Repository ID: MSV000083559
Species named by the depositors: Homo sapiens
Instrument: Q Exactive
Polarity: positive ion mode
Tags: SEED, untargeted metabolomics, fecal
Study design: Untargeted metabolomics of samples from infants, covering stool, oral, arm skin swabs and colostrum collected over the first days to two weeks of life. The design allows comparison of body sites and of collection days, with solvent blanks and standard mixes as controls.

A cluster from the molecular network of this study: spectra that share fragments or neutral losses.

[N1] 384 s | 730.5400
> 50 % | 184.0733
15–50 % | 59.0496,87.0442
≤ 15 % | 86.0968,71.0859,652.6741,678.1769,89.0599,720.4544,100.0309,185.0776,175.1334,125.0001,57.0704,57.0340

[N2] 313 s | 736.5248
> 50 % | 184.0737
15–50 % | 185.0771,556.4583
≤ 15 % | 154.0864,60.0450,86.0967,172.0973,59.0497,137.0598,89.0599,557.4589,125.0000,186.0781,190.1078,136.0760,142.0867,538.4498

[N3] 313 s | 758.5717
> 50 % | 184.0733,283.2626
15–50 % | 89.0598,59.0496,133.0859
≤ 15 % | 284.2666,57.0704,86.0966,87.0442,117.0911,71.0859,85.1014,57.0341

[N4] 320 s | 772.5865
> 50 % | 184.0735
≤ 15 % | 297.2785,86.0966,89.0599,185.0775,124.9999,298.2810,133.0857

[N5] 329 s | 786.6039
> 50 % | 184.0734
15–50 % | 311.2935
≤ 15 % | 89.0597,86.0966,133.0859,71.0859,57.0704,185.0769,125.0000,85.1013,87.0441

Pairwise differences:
N5 - N4: 14.0174 (+CH2)
N5 - N3: 28.0322 (+C2H4)
N4 - N1: 42.0465 (+C3H6)
N4 - N2: 36.0617 (+CH8O)

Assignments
N5: Peaks explained: 311.2935 C20H39O2+, 184.0734 C5H15NO4P+, 86.0966 C5H12N+. Lipid: PC 36:2 (C44H84NO8P, [M+H]+).
N4: Composition C43H83NO8P+; not identified further. Class: Glycerophospholipids.
N3: PC 34:2, C42H80NO8P, [M+H]+; phosphatidylcholine by its class-specific fragments.
N1: phosphatidylcholine; PC 32:2; C40H76NO8P; [M+H]+.
N2: ether phosphatidylcholine; PC O-34:6; C42H74NO7P; [M+H]+.
